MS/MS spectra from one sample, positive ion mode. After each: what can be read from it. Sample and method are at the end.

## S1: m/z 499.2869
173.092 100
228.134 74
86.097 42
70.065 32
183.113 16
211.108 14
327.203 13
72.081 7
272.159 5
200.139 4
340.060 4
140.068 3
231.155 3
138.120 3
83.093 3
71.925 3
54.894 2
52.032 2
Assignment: Ion C22H39N6O7+, likely [M+H]+ of C22H38N6O7; structure open. Likely class: Polypeptides. Confidence 0.94. RT = 2.4 min.
Peaks: m/z 327.203 C15H27N4O4+; m/z 228.134 C10H18N3O3+; m/z 211.108 C10H15N2O3+; m/z 200.139 C9H18N3O2+; m/z 183.113 C9H15N2O2+; m/z 173.092 C7H13N2O3+; m/z 86.097 C5H12N+; m/z 72.081 C4H10N+; m/z 70.065 C4H8N+

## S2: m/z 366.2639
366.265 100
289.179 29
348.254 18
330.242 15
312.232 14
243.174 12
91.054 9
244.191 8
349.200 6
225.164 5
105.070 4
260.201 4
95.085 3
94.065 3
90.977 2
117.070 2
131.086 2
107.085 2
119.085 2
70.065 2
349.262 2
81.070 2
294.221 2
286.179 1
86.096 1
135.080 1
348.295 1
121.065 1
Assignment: Ion C21H36NO4+, likely [M+H]+ of C21H35NO4; structure open. Confidence 0.81. RT = 3.2 min.
Peaks: m/z 366.265 C21H36NO4+ precursor; m/z 348.254 C21H34NO3+; m/z 330.242 C21H32NO2+; m/z 312.232 C21H30NO+; m/z 294.221 C21H28N+; m/z 289.179 C18H25O3+; m/z 260.201 C17H26NO+; m/z 244.191 C13H26NO3+; m/z 135.080 C9H11O+; m/z 131.086 C10H11+; m/z 121.065 C8H9O+; m/z 119.085 C9H11+; m/z 117.070 C9H9+; m/z 107.085 C8H11+; m/z 105.070 C8H9+; m/z 95.085 C7H11+; m/z 94.065 C6H8N+; m/z 91.054 C7H7+; m/z 86.096 C5H12N+; m/z 81.070 C6H9+; m/z 70.065 C4H8N+

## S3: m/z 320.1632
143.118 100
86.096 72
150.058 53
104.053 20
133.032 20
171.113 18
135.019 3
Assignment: Ion C13H26N3O4S+, likely [M+H]+ of C13H25N3O4S; structure open. Confidence 0.96. RT = 2.2 min.
Structure candidates for C13H25N3O4S [M+H]+, most likely first: 0.17 Gly-Ile-Met, CCC(C)C(NC(=O)CN)C(=O)NC(CCSC)C(=O)O; 0.83 other
Peaks: m/z 171.113 C8H15N2O2+; m/z 150.058 C5H12NO2S+; m/z 143.118 C7H15N2O+; m/z 133.032 C5H9O2S+; m/z 104.053 C4H10NS+; m/z 86.096 C5H12N+

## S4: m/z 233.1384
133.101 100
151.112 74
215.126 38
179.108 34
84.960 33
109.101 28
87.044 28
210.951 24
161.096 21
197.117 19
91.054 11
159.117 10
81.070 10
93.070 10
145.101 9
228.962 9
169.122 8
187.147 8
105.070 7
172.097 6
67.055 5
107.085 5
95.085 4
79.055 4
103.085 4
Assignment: Ion C11H21O5+, likely [M+H]+ of C11H20O5; structure open. Confidence 0.96. RT = 3.2 min.
Structure candidates for C11H20O5 [M+H]+, most likely first: 0.45 3-hydroxyundecanedioic acid, O=C(O)CCCCCCCC(O)CC(=O)O; 0.55 other
Peaks: m/z 197.117 C11H17O3+; m/z 179.108 C11H15O2+; m/z 169.122 C10H17O2+; m/z 161.096 C11H13O+; m/z 151.112 C10H15O+; m/z 133.101 C10H13+; m/z 109.101 C8H13+; m/z 107.085 C8H11+; m/z 105.070 C8H9+; m/z 95.085 C7H11+; m/z 93.070 C7H9+; m/z 91.054 C7H7+; m/z 87.044 C4H7O2+; m/z 81.070 C6H9+; m/z 79.055 C6H7+; m/z 67.055 C5H7+

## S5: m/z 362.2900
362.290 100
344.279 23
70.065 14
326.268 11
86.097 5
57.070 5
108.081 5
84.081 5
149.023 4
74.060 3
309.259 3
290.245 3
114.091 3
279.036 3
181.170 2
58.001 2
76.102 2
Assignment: Ion C19H40NO5+, likely [M+H]+ of C19H39NO5; structure open. Confidence 0.96. RT = 2.2 min.
Peaks: m/z 362.290 C19H40NO5+ precursor; m/z 344.279 C19H38NO4+; m/z 326.268 C19H36NO3+; m/z 114.091 C6H12NO+; m/z 108.081 C7H10N+; m/z 86.097 C5H12N+; m/z 84.081 C5H10N+; m/z 74.060 C3H8NO+; m/z 70.065 C4H8N+; m/z 57.070 C4H9+

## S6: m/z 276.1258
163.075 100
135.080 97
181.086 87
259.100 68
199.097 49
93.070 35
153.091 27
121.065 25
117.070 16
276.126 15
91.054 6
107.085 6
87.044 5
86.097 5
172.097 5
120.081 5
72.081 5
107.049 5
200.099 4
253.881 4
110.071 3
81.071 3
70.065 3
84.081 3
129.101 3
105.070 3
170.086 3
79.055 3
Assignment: Ion C12H22NO4S+, likely [M+NH4]+ of C12H18O4S; structure open. Confidence 0.92. RT = 2.5 min.
Peaks: m/z 276.126 C12H22NO4S+ precursor; m/z 259.100 C12H19O4S+; m/z 199.097 C10H15O4+; m/z 181.086 C10H13O3+; m/z 172.097 C8H14NO3+; m/z 163.075 C10H11O2+; m/z 153.091 C9H13O2+; m/z 135.080 C9H11O+; m/z 121.065 C8H9O+; m/z 117.070 C9H9+; m/z 107.085 C8H11+; m/z 107.049 C7H7O+; m/z 93.070 C7H9+; m/z 91.054 C7H7+; m/z 87.044 C4H7O2+

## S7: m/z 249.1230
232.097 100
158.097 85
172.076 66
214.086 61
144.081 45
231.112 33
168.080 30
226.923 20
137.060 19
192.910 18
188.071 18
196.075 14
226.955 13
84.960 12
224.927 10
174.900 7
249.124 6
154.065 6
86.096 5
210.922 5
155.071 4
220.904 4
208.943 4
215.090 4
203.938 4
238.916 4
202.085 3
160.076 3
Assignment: Ion C13H17N2O3+, likely [M+H]+ of C13H16N2O3; structure open. Confidence 0.78. RT = 1.1 min.
Structure candidates for C13H16N2O3 [M+H]+, most likely first: 0.19 2-amino-3-[2-(2-hydroxyethyl)-1H-indol-3-yl]propanoic acid, NC(Cc1c(CCO)[nH]c2ccccc12)C(=O)O; 0.03 NC(CC12OCCC1Nc1ccccc12)C(=O)O; 0.03 NC(CC12CCOC1Nc1ccccc12)C(=O)O; 0.75 other
Peaks: m/z 249.124 C13H17N2O3+ precursor; m/z 232.097 C13H14NO3+; m/z 231.112 C13H15N2O2+; m/z 214.086 C13H12NO2+; m/z 196.075 C13H10NO+; m/z 188.071 C11H10NO2+; m/z 172.076 C11H10NO+; m/z 168.080 C12H10N+; m/z 158.097 C11H12N+; m/z 155.071 C8H11O3+; m/z 154.065 C11H8N+; m/z 144.081 C10H10N+; m/z 137.060 C8H9O2+; m/z 86.096 C5H12N+

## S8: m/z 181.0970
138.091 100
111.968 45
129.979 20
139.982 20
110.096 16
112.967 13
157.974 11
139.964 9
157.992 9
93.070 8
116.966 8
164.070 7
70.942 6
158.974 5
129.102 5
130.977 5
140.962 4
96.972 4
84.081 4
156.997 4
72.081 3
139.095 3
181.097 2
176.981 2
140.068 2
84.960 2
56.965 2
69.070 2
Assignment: The ion is C9H13N2O2+. Confidence 0.98. RT = 0.6 min.
Peaks: m/z 181.097 C9H13N2O2+ precursor; m/z 164.070 C9H10NO2+; m/z 138.091 C8H12NO+; m/z 110.096 C7H12N+; m/z 93.070 C7H9+; m/z 84.081 C5H10N+

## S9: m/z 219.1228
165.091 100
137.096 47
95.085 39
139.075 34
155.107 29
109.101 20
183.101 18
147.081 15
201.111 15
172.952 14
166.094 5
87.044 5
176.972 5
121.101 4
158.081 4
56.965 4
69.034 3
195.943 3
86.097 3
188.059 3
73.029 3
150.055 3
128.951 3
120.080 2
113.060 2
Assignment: Ion C10H19O5+, likely [M+H]+ of C10H18O5; structure open. Confidence 0.97. RT = 2.6 min.
Structure candidates for C10H18O5 [M+H]+, most likely first: 0.06 Hydroxysebacic acid, O=C(O)CCCCCCC(O)CC(=O)O; 0.04 5-Hydroxysebacate, O=C(O)CCCCC(O)CCCC(=O)O; 0.90 other
Peaks: m/z 201.111 C10H17O4+; m/z 183.101 C10H15O3+; m/z 165.091 C10H13O2+; m/z 155.107 C9H15O2+; m/z 147.081 C10H11O+; m/z 139.075 C8H11O2+; m/z 137.096 C9H13O+; m/z 109.101 C8H13+; m/z 95.085 C7H11+; m/z 87.044 C4H7O2+

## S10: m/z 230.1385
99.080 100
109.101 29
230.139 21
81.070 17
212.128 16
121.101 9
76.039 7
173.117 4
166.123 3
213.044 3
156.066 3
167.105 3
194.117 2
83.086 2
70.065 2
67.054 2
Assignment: The ion is C11H20NO4+. Likely class: Carboxylic acids and derivatives. Confidence 1.00. RT = 2.7 min.
Peaks: m/z 230.139 C11H20NO4+ precursor; m/z 212.128 C11H18NO3+; m/z 121.101 C9H13+; m/z 109.101 C8H13+; m/z 99.080 C6H11O+; m/z 81.070 C6H9+; m/z 76.039 C2H6NO2+

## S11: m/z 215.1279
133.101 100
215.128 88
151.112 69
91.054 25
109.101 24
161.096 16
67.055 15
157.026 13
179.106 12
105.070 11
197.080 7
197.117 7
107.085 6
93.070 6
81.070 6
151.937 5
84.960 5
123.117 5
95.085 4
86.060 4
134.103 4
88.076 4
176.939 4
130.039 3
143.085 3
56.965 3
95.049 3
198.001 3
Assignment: Ion C11H19O4+, likely [M+H]+ of C11H18O4; structure open. Confidence 0.97. RT = 3.0 min.
Peaks: m/z 215.128 C11H19O4+ precursor; m/z 197.117 C11H17O3+; m/z 179.106 C11H15O2+; m/z 161.096 C11H13O+; m/z 151.112 C10H15O+; m/z 133.101 C10H13+; m/z 123.117 C9H15+; m/z 109.101 C8H13+; m/z 107.085 C8H11+; m/z 105.070 C8H9+; m/z 93.070 C7H9+; m/z 91.054 C7H7+; m/z 81.070 C6H9+; m/z 67.055 C5H7+

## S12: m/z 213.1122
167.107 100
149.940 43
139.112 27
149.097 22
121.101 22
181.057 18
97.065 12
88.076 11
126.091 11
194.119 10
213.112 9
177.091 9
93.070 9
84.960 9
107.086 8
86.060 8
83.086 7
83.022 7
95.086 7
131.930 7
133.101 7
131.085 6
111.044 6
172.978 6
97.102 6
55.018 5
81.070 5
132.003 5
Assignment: Ion C11H17O4+, likely [M+H]+ of C11H16O4; structure open. Confidence 0.91. RT = 3.1 min.
Structure candidates for C11H16O4 [M+H]+, most likely first: 0.05 4-pentyl-3,3a,4,6a-tetrahydrofuro[2,3-c]furan-2,6-dione, CCCCCC1OC(=O)C2OC(=O)CC12; 0.04 Methylenolactocin, C=C1C(=O)OC(CCCCC)C1C(=O)O; 0.03 CC1(C)C2CCC1(C)C(C(=O)O)OC2=O; 0.88 other
Peaks: m/z 213.112 C11H17O4+ precursor; m/z 177.091 C11H13O2+; m/z 167.107 C10H15O2+; m/z 149.097 C10H13O+; m/z 139.112 C9H15O+; m/z 133.101 C10H13+; m/z 131.085 C10H11+; m/z 121.101 C9H13+; m/z 111.044 C6H7O2+; m/z 107.086 C8H11+; m/z 97.102 C7H13+; m/z 97.065 C6H9O+; m/z 95.086 C7H11+; m/z 93.070 C7H9+; m/z 83.086 C6H11+; m/z 81.070 C6H9+; m/z 55.018 C3H3O+

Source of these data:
Species: Mus musculus
Acquired on: Q Exactive
Study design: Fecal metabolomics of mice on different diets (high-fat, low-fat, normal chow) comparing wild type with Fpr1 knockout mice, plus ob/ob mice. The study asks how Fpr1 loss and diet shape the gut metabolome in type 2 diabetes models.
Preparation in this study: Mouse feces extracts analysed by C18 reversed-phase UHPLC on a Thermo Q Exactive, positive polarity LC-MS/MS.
Run details: material: feces; medium: high-fat diet; genotype: Fpr1 knockout
Data set: SEED - Fpr1
Tags: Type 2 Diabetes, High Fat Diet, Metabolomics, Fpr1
